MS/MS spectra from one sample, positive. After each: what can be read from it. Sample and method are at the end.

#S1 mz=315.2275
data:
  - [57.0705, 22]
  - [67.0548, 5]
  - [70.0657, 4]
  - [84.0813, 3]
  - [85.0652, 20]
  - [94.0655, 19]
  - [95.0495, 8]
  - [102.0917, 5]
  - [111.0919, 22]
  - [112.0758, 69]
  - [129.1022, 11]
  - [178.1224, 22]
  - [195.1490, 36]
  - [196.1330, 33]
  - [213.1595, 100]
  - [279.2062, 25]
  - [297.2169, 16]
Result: Ion C16H31N2O4+, likely [M+H]+ of C16H30N2O4; structure open. Eluted at 146 s.
Peak assignments: m/z 57.0705 C4H9+; m/z 67.0548 C5H7+; m/z 85.0652 C5H9O+; m/z 94.0655 C6H8N+; m/z 95.0495 C6H7O+; m/z 102.0917 C5H12NO+; m/z 111.0919 C6H11N2+; m/z 112.0758 C6H10NO+; m/z 129.1022 C6H13N2O+ loss of C10H18O3; m/z 195.1490 C11H19N2O+ loss of C5H12O3; m/z 196.1330 C11H18NO2+ loss of C5H13NO2; m/z 213.1595 C11H21N2O2+ loss of C5H10O2; m/z 279.2062 C16H27N2O2+ loss of 2 H2O; m/z 297.2169 C16H29N2O3+ loss of H2O
Structure candidates for C16H30N2O4 [M+H]+, most likely first: CC(C)CC(=O)NCC1CCC(NC(=O)CC(C)C)C(O)O1: 0.15; other: 0.85

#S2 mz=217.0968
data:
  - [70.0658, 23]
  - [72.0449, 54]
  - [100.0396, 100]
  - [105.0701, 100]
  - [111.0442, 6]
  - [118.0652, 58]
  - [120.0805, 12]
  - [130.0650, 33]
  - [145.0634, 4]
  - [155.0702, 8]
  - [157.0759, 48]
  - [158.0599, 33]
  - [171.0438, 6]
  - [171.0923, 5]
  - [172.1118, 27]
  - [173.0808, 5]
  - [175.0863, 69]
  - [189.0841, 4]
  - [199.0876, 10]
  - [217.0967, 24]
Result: The ion is C12H13N2O2+. Eluted at 131 s.
Peak assignments: m/z 70.0658 C4H8N+ loss of C8H5NO2; m/z 72.0449 C3H6NO+ loss of C9H7NO; m/z 100.0396 C4H6NO2+ loss of C8H7N; m/z 105.0701 C8H9+ loss of C4H4N2O2; m/z 111.0442 C6H7O2+ loss of C6H6N2; m/z 118.0652 C8H8N+ loss of C4H5NO2; m/z 120.0805 C8H10N+ loss of C4H3NO2; m/z 130.0650 C9H8N+ loss of C3H5NO2; m/z 157.0759 C10H9N2+ loss of C2H4O2; m/z 158.0599 C10H8NO+ loss of C2H5NO; m/z 171.0438 C11H7O2+ loss of CH6N2; m/z 171.0923 C11H11N2+ loss of CH2O2; m/z 175.0863 C10H11N2O+ loss of C2H2O; m/z 199.0876 C12H11N2O+ loss of H2O; m/z 217.0967 precursor

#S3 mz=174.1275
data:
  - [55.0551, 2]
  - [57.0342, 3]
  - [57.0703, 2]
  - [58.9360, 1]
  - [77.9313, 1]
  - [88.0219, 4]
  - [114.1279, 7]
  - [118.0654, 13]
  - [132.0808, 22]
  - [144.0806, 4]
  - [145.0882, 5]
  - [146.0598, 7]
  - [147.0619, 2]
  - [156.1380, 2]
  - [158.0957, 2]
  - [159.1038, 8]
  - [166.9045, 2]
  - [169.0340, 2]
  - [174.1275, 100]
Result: Ion C12H16N+, likely [M+H]+ of C12H15N; structure open. Eluted at 136 s.
Peak assignments: m/z 55.0551 C4H7+ loss of C8H9N; m/z 57.0703 C4H9+ loss of C8H7N; m/z 118.0654 C8H8N+ loss of C4H8; m/z 132.0808 C9H10N+ loss of C3H6; m/z 144.0806 C10H10N+ loss of C2H6; m/z 145.0882 C10H11N+•; m/z 158.0957 C11H12N+ loss of CH4; m/z 159.1038 C11H13N+•; m/z 174.1275 precursor
Structure candidates for C12H15N [M+H]+, most likely first: 2,2,4-Trimethyl-1,2-dihydroquinoline, CC1=CC(C)(C)Nc2ccccc21: 0.33; CC1Cc2cccc3c2N1C(C)C3: 0.03; other: 0.64

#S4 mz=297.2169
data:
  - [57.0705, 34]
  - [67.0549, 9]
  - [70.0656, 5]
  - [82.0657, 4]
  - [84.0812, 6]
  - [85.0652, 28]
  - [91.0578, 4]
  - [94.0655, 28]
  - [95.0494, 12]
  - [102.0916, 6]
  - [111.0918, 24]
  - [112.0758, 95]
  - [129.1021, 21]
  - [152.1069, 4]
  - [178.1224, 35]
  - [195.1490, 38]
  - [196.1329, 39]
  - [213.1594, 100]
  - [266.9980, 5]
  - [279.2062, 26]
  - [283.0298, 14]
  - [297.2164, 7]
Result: The ion is C16H29N2O3+. Eluted at 134 s.
Peak assignments: m/z 57.0705 C4H9+; m/z 67.0549 C5H7+; m/z 70.0656 C4H8N+; m/z 84.0812 C5H10N+; m/z 85.0652 C5H9O+; m/z 94.0655 C6H8N+; m/z 95.0494 C6H7O+; m/z 102.0916 C5H12NO+ loss of C11H17NO2; m/z 111.0918 C6H11N2+ loss of C10H18O3; m/z 112.0758 C6H10NO+ loss of C10H19NO2; m/z 129.1021 C6H13N2O+ loss of C10H16O2; m/z 152.1069 C9H14NO+ loss of C7H15NO2; m/z 178.1224 C11H16NO+ loss of C5H13NO2; m/z 195.1490 C11H19N2O+ loss of C5H10O2; m/z 196.1329 C11H18NO2+ loss of C5H11NO; m/z 213.1594 C11H21N2O2+ loss of C5H8O; m/z 279.2062 C16H27N2O2+ loss of H2O; m/z 297.2164 precursor

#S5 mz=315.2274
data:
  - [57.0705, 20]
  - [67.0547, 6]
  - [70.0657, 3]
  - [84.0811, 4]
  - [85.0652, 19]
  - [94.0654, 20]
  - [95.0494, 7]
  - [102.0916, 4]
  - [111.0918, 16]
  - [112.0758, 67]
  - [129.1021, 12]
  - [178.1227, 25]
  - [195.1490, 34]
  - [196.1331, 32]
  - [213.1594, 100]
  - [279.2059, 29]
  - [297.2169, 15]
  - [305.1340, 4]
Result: Ion C16H31N2O4+, likely [M+H]+ of C16H30N2O4; structure open. Eluted at 151 s.
Peak assignments: m/z 57.0705 C4H9+; m/z 67.0547 C5H7+; m/z 85.0652 C5H9O+; m/z 94.0654 C6H8N+; m/z 95.0494 C6H7O+; m/z 111.0918 C6H11N2+; m/z 112.0758 C6H10NO+; m/z 129.1021 C6H13N2O+ loss of C10H18O3; m/z 195.1490 C11H19N2O+ loss of C5H12O3; m/z 196.1331 C11H18NO2+ loss of C5H13NO2; m/z 213.1594 C11H21N2O2+ loss of C5H10O2; m/z 279.2059 C16H27N2O2+ loss of 2 H2O; m/z 297.2169 C16H29N2O3+ loss of H2O
Structure candidates for C16H30N2O4 [M+H]+, most likely first: CC(C)CC(=O)NCC1CCC(NC(=O)CC(C)C)C(O)O1: 0.15; other: 0.85

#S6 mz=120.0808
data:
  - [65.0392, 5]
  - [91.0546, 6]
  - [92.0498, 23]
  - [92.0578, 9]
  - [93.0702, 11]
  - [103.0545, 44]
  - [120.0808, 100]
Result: The ion is C8H10N+. Class: Organonitrogen compounds. Eluted at 149 s.
Peak assignments: m/z 65.0392 C5H5+ loss of C3H5N; m/z 91.0546 C7H7+ loss of CH3N; m/z 92.0498 C6H6N+ loss of C2H4; m/z 93.0702 C7H9+ loss of HCN; m/z 103.0545 C8H7+ loss of NH3; m/z 120.0808 precursor

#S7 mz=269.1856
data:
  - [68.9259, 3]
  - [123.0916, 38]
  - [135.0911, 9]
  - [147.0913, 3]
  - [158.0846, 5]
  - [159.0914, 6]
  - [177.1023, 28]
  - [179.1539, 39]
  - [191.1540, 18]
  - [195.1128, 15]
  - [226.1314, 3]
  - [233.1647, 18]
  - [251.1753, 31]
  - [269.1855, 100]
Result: Ion C14H25N2O3+, likely [M+H]+ of C14H24N2O3; structure open. Eluted at 147 s.
Peak assignments: m/z 123.0916 C7H11N2+ loss of C7H14O3; m/z 135.0911 C8H11N2+ loss of C6H14O3; m/z 147.0913 C9H11N2+ loss of C5H14O3; m/z 179.1539 C11H19N2+ loss of C3H6O3; m/z 191.1540 C12H19N2+ loss of C2H6O3; m/z 195.1128 C10H15N2O2+ loss of C4H10O; m/z 233.1647 C14H21N2O+ loss of 2 H2O; m/z 251.1753 C14H23N2O2+ loss of H2O; m/z 269.1855 precursor

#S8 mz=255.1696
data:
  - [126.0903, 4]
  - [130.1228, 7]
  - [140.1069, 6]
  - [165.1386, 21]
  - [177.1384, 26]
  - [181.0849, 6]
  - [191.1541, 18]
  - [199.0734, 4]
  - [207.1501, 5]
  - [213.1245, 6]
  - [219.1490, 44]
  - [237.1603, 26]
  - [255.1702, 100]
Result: Ion C13H23N2O3+, likely [M+H]+ of C13H22N2O3; structure open. Eluted at 133 s.
Peak assignments: m/z 130.1228 C7H16NO+ loss of C6H7NO2; m/z 140.1069 C8H14NO+ loss of C5H9NO2; m/z 165.1386 C10H17N2+ loss of C3H6O3; m/z 177.1384 C11H17N2+ loss of C2H6O3; m/z 191.1541 C12H19N2+ loss of CH2O2 + H2O; m/z 207.1501 C12H19N2O+ loss of CH4O2; m/z 219.1490 C13H19N2O+ loss of 2 H2O; m/z 237.1603 C13H21N2O2+ loss of H2O; m/z 255.1702 precursor

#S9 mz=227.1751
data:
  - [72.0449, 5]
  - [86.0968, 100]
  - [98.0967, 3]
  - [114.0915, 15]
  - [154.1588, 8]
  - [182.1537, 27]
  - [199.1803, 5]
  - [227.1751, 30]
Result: The ion is C12H23N2O2+. Class: Carboxylic acids and derivatives. Eluted at 152 s.
Peak assignments: m/z 72.0449 C3H6NO+ loss of C9H17NO; m/z 86.0968 C5H12N+ loss of C7H11NO2; m/z 114.0915 C6H12NO+ loss of C6H11NO; m/z 154.1588 C10H20N+ loss of C2H3NO2; m/z 182.1537 C11H20NO+ loss of CH3NO; m/z 199.1803 C11H23N2O+ loss of CO; m/z 227.1751 precursor

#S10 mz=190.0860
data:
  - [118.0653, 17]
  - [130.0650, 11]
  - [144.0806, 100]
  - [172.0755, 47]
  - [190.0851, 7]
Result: Ion C11H12NO2+, likely [M+H]+ of C11H11NO2; structure open. Class: Indoles and derivatives. Eluted at 138 s.
Peak assignments: m/z 118.0653 C8H8N+ loss of C3H4O2; m/z 130.0650 C9H8N+ loss of C2H4O2; m/z 144.0806 C10H10N+ loss of CH2O2; m/z 172.0755 C11H10NO+ loss of H2O; m/z 190.0851 precursor
Structure candidates for C11H11NO2 [M+H]+, most likely first: 2-hydroxy-3-(1H-indol-3-yl)propanal, O=CC(O)Cc1c[nH]c2ccccc12: 0.25; 2-hydroxy-3-(1H-indol-2-yl)propanal, O=CC(O)Cc1cc2ccccc2[nH]1: 0.05; other: 0.70

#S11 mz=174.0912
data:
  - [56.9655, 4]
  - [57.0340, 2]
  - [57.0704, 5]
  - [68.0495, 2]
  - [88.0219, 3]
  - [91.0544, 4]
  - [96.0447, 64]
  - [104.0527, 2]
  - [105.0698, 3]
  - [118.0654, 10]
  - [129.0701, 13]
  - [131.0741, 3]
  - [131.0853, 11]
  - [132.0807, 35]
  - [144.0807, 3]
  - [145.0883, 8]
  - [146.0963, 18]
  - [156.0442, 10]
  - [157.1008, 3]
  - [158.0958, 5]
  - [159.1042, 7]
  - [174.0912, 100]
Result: The ion is C11H12NO+. Eluted at 156 s.
Peak assignments: m/z 91.0544 C7H7+ loss of C4H5NO; m/z 96.0447 C5H6NO+ loss of C6H6; m/z 105.0698 C8H9+ loss of C3H3NO; m/z 118.0654 C8H8N+ loss of C3H4O; m/z 129.0701 C10H9+ loss of CH3NO; m/z 131.0853 C10H11+ loss of HNCO; m/z 132.0807 C9H10N+ loss of C2H2O; m/z 144.0807 C10H10N+ loss of CH2O; m/z 145.0883 C10H11N+•; m/z 146.0963 C10H12N+ loss of CO; m/z 174.0912 precursor

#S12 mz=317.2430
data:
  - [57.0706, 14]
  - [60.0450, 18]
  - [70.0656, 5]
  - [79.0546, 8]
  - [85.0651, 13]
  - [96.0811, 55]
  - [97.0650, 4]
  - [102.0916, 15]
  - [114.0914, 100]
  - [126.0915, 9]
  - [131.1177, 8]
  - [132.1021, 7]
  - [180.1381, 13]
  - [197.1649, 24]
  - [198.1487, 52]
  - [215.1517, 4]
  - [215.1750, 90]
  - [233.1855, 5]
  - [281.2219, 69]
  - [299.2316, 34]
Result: Ion C16H33N2O4+, likely [M+H]+ of C16H32N2O4; structure open. Eluted at 132 s.
Peak assignments: m/z 57.0706 C4H9+; m/z 60.0450 C2H6NO+; m/z 70.0656 C4H8N+; m/z 79.0546 C6H7+; m/z 85.0651 C5H9O+; m/z 96.0811 C6H10N+; m/z 97.0650 C6H9O+; m/z 102.0916 C5H12NO+; m/z 114.0914 C6H12NO+; m/z 126.0915 C7H12NO+ loss of C9H21NO3; m/z 131.1177 C6H15N2O+ loss of C10H18O3; m/z 132.1021 C6H14NO2+ loss of C10H19NO2; m/z 197.1649 C11H21N2O+ loss of C5H12O3; m/z 198.1487 C11H20NO2+ loss of C5H13NO2; m/z 215.1750 C11H23N2O2+ loss of C5H10O2; m/z 233.1855 C11H25N2O3+ loss of C5H8O; m/z 281.2219 C16H29N2O2+ loss of 2 H2O

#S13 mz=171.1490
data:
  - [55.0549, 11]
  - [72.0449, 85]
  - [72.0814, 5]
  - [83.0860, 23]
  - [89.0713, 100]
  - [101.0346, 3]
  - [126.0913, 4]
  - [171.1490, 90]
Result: Ion C9H19N2O+, likely [M+H]+ of C9H18N2O; structure open. Eluted at 136 s.
Peak assignments: m/z 55.0549 C4H7+ loss of C5H12N2O; m/z 72.0449 C3H6NO+ loss of C6H13N; m/z 72.0814 C4H10N+ loss of C5H9NO; m/z 83.0860 C6H11+ loss of C3H8N2O; m/z 89.0713 C3H9N2O+ loss of C6H10; m/z 171.1490 precursor
Structure candidates for C9H18N2O [M+H]+, most likely first: 3-Cyclohexyl-1,1-dimethylurea, CN(C)C(=O)NC1CCCCC1: 0.38; other: 0.62

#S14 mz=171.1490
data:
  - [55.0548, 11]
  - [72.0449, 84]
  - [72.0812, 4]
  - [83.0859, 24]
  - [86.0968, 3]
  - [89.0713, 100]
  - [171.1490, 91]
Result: Ion C9H19N2O+, likely [M+H]+ of C9H18N2O; structure open. Eluted at 147 s.
Peak assignments: m/z 55.0548 C4H7+ loss of C5H12N2O; m/z 72.0449 C3H6NO+ loss of C6H13N; m/z 72.0812 C4H10N+ loss of C5H9NO; m/z 83.0859 C6H11+ loss of C3H8N2O; m/z 89.0713 C3H9N2O+ loss of C6H10; m/z 171.1490 precursor
Structure candidates for C9H18N2O [M+H]+, most likely first: 3-Cyclohexyl-1,1-dimethylurea, CN(C)C(=O)NC1CCCCC1: 0.38; other: 0.62

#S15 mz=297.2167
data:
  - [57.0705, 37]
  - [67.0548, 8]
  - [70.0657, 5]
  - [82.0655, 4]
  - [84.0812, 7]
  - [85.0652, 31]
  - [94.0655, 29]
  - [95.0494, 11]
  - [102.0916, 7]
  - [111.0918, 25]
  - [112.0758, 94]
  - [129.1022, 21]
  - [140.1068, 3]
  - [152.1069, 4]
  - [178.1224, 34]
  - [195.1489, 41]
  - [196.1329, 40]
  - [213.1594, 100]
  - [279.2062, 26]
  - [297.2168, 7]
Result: The ion is C16H29N2O3+. Eluted at 157 s.
Peak assignments: m/z 57.0705 C4H9+; m/z 67.0548 C5H7+; m/z 70.0657 C4H8N+; m/z 82.0655 C5H8N+; m/z 84.0812 C5H10N+; m/z 85.0652 C5H9O+; m/z 94.0655 C6H8N+; m/z 95.0494 C6H7O+; m/z 102.0916 C5H12NO+ loss of C11H17NO2; m/z 111.0918 C6H11N2+ loss of C10H18O3; m/z 112.0758 C6H10NO+ loss of C10H19NO2; m/z 129.1022 C6H13N2O+ loss of C10H16O2; m/z 152.1069 C9H14NO+ loss of C7H15NO2; m/z 178.1224 C11H16NO+ loss of C5H13NO2; m/z 195.1489 C11H19N2O+ loss of C5H10O2; m/z 196.1329 C11H18NO2+ loss of C5H11NO; m/z 213.1594 C11H21N2O2+ loss of C5H8O; m/z 279.2062 C16H27N2O2+ loss of H2O; m/z 297.2168 precursor

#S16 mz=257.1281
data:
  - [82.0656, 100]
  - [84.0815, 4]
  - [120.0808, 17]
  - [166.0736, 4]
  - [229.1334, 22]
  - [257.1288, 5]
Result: The ion is C15H17N2O2+. Class: Carboxylic acids and derivatives. Eluted at 140 s.
Peak assignments: m/z 82.0656 C5H8N+ loss of C10H9NO2; m/z 120.0808 C8H10N+ loss of C7H7NO2; m/z 229.1334 C14H17N2O+ loss of CO; m/z 257.1288 precursor

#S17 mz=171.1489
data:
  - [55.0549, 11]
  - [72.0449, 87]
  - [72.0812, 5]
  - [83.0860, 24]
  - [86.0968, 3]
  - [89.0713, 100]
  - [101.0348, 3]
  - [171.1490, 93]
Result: Ion C9H19N2O+, likely [M+H]+ of C9H18N2O; structure open. Eluted at 131 s.
Peak assignments: m/z 55.0549 C4H7+ loss of C5H12N2O; m/z 72.0449 C3H6NO+ loss of C6H13N; m/z 72.0812 C4H10N+ loss of C5H9NO; m/z 83.0860 C6H11+ loss of C3H8N2O; m/z 89.0713 C3H9N2O+ loss of C6H10; m/z 171.1490 precursor
Structure candidates for C9H18N2O [M+H]+, most likely first: 3-Cyclohexyl-1,1-dimethylurea, CN(C)C(=O)NC1CCCCC1: 0.38; other: 0.62

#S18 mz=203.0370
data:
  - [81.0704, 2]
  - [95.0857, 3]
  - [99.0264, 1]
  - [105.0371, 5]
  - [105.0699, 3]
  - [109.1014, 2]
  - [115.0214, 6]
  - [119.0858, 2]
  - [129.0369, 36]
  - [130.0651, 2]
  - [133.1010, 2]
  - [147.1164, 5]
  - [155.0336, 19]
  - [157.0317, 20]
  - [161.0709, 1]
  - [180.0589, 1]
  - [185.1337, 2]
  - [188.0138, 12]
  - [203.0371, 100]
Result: C8H11O4S+ fits the precursor and fragments; [M+H]+ of C8H10O4S. Structure not assigned. Eluted at 138 s.
Peak assignments: m/z 81.0704 C6H9+ loss of C2H2O4S; m/z 95.0857 C7H11+ loss of CO4S; m/z 105.0371 C4H9OS+ loss of C4H2O3; m/z 105.0699 C8H9+ loss of H2O4S; m/z 115.0214 C5H7OS+ loss of C3H4O3; m/z 129.0369 C6H9OS+ loss of C2H2O3; m/z 155.0336 C7H7O4+ loss of CH4S; m/z 157.0317 C7H9O2S+ loss of CH2O2; m/z 188.0138 C7H8O4S+•; m/z 203.0371 precursor

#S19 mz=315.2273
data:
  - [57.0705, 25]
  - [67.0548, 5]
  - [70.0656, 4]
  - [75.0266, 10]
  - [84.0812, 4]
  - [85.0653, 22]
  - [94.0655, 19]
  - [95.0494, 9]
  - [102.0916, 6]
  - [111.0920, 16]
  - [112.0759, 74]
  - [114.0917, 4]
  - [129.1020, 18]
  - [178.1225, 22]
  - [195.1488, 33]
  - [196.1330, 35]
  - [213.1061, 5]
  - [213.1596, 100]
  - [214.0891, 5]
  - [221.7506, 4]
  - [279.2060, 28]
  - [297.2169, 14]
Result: Ion C16H31N2O4+, likely [M+H]+ of C16H30N2O4; structure open. Eluted at 140 s.
Peak assignments: m/z 57.0705 C4H9+; m/z 67.0548 C5H7+; m/z 84.0812 C5H10N+; m/z 85.0653 C5H9O+; m/z 94.0655 C6H8N+; m/z 95.0494 C6H7O+; m/z 102.0916 C5H12NO+; m/z 111.0920 C6H11N2+; m/z 112.0759 C6H10NO+; m/z 114.0917 C6H12NO+; m/z 129.1020 C6H13N2O+ loss of C10H18O3; m/z 195.1488 C11H19N2O+ loss of C5H12O3; m/z 196.1330 C11H18NO2+ loss of C5H13NO2; m/z 213.1596 C11H21N2O2+ loss of C5H10O2; m/z 279.2060 C16H27N2O2+ loss of 2 H2O; m/z 297.2169 C16H29N2O3+ loss of H2O
Structure candidates for C16H30N2O4 [M+H]+, most likely first: CC(C)CC(=O)NCC1CCC(NC(=O)CC(C)C)C(O)O1: 0.15; other: 0.85

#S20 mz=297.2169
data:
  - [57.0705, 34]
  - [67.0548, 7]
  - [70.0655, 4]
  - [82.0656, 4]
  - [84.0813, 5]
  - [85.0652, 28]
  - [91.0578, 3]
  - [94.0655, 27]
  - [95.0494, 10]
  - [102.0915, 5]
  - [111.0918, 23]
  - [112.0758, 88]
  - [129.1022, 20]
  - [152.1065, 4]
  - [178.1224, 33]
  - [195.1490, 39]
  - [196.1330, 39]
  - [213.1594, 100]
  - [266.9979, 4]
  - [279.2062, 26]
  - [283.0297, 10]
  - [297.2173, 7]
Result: The ion is C16H29N2O3+. Eluted at 151 s.
Peak assignments: m/z 57.0705 C4H9+; m/z 67.0548 C5H7+; m/z 84.0813 C5H10N+; m/z 85.0652 C5H9O+; m/z 94.0655 C6H8N+; m/z 95.0494 C6H7O+; m/z 102.0915 C5H12NO+ loss of C11H17NO2; m/z 111.0918 C6H11N2+ loss of C10H18O3; m/z 112.0758 C6H10NO+ loss of C10H19NO2; m/z 129.1022 C6H13N2O+ loss of C10H16O2; m/z 178.1224 C11H16NO+ loss of C5H13NO2; m/z 195.1490 C11H19N2O+ loss of C5H10O2; m/z 196.1330 C11H18NO2+ loss of C5H11NO; m/z 213.1594 C11H21N2O2+ loss of C5H8O; m/z 279.2062 C16H27N2O2+ loss of H2O; m/z 297.2173 precursor

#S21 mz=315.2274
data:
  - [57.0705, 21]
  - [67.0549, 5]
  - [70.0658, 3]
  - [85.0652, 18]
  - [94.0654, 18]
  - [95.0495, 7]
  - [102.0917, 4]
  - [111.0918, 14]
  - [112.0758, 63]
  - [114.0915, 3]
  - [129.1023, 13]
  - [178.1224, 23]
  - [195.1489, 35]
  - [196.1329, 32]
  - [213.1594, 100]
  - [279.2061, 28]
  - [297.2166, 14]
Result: Ion C16H31N2O4+, likely [M+H]+ of C16H30N2O4; structure open. Eluted at 134 s.
Peak assignments: m/z 57.0705 C4H9+; m/z 67.0549 C5H7+; m/z 85.0652 C5H9O+; m/z 94.0654 C6H8N+; m/z 95.0495 C6H7O+; m/z 102.0917 C5H12NO+; m/z 111.0918 C6H11N2+; m/z 112.0758 C6H10NO+; m/z 129.1023 C6H13N2O+ loss of C10H18O3; m/z 195.1489 C11H19N2O+ loss of C5H12O3; m/z 196.1329 C11H18NO2+ loss of C5H13NO2; m/z 213.1594 C11H21N2O2+ loss of C5H10O2; m/z 279.2061 C16H27N2O2+ loss of 2 H2O; m/z 297.2166 C16H29N2O3+ loss of H2O
Structure candidates for C16H30N2O4 [M+H]+, most likely first: CC(C)CC(=O)NCC1CCC(NC(=O)CC(C)C)C(O)O1: 0.15; other: 0.85

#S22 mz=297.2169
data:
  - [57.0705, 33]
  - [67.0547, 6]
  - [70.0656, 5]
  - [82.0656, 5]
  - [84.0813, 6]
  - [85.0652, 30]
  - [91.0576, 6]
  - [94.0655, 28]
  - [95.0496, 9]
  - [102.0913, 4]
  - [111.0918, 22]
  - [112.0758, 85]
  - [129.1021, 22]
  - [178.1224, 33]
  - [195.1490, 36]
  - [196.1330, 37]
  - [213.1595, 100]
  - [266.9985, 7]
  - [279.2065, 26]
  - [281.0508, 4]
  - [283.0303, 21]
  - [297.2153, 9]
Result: The ion is C16H29N2O3+. Eluted at 140 s.
Peak assignments: m/z 57.0705 C4H9+; m/z 67.0547 C5H7+; m/z 70.0656 C4H8N+; m/z 82.0656 C5H8N+; m/z 84.0813 C5H10N+; m/z 85.0652 C5H9O+; m/z 94.0655 C6H8N+; m/z 95.0496 C6H7O+; m/z 102.0913 C5H12NO+ loss of C11H17NO2; m/z 111.0918 C6H11N2+ loss of C10H18O3; m/z 112.0758 C6H10NO+ loss of C10H19NO2; m/z 129.1021 C6H13N2O+ loss of C10H16O2; m/z 178.1224 C11H16NO+ loss of C5H13NO2; m/z 195.1490 C11H19N2O+ loss of C5H10O2; m/z 196.1330 C11H18NO2+ loss of C5H11NO; m/z 213.1595 C11H21N2O2+ loss of C5H8O; m/z 279.2065 C16H27N2O2+ loss of H2O; m/z 297.2153 precursor

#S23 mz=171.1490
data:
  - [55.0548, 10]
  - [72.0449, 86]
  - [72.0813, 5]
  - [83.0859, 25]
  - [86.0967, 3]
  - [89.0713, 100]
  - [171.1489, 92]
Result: Ion C9H19N2O+, likely [M+H]+ of C9H18N2O; structure open. Eluted at 153 s.
Peak assignments: m/z 55.0548 C4H7+ loss of C5H12N2O; m/z 72.0449 C3H6NO+ loss of C6H13N; m/z 72.0813 C4H10N+ loss of C5H9NO; m/z 83.0859 C6H11+ loss of C3H8N2O; m/z 89.0713 C3H9N2O+ loss of C6H10; m/z 171.1489 precursor
Structure candidates for C9H18N2O [M+H]+, most likely first: 3-Cyclohexyl-1,1-dimethylurea, CN(C)C(=O)NC1CCCCC1: 0.38; other: 0.62

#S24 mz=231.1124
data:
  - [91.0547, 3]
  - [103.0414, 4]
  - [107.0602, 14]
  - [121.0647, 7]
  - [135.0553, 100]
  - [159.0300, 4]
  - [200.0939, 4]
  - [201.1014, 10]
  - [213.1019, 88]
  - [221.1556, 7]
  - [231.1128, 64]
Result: Ion C13H15N2O2+, likely [M+H]+ of C13H14N2O2; structure open. Eluted at 138 s.
Peak assignments: m/z 107.0602 C6H7N2+ loss of C7H8O2; m/z 121.0647 C8H9O+ loss of C5H6N2O; m/z 135.0553 C7H7N2O+ loss of C6H8O; m/z 201.1014 C12H13N2O+ loss of CH2O; m/z 213.1019 C13H13N2O+ loss of H2O; m/z 231.1128 precursor

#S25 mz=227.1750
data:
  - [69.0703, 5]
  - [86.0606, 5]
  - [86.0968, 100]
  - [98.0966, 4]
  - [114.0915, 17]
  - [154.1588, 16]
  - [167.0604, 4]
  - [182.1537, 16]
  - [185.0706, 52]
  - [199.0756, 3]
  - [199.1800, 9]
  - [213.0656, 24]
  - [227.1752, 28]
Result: Ion C12H23N2O2+, likely [M+H]+ of C12H22N2O2; structure open. Class: Carboxylic acids and derivatives. Eluted at 139 s.
Peak assignments: m/z 69.0703 C5H9+ loss of C7H14N2O2; m/z 86.0606 C4H8NO+ loss of C8H15NO; m/z 86.0968 C5H12N+ loss of C7H11NO2; m/z 114.0915 C6H12NO+ loss of C6H11NO; m/z 154.1588 C10H20N+ loss of C2H3NO2; m/z 182.1537 C11H20NO+ loss of CH3NO; m/z 199.1800 C11H23N2O+ loss of CO; m/z 227.1752 precursor
Structure candidates for C12H22N2O2 [M+H]+, most likely first: Cyclo(L-leucyl-leucyl), CC(C)CC1NC(=O)C(CC(C)C)NC1=O: 0.51; Cyclo-(Leu-Ile), CCC(C)C1N=C(O)C(CC(C)C)N=C1O: 0.04; other: 0.45

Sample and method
Species: Streptomyces sp.
Instrument: Q Exactive HF
Study: Tuebingen Natural Product discover Class
MassIVE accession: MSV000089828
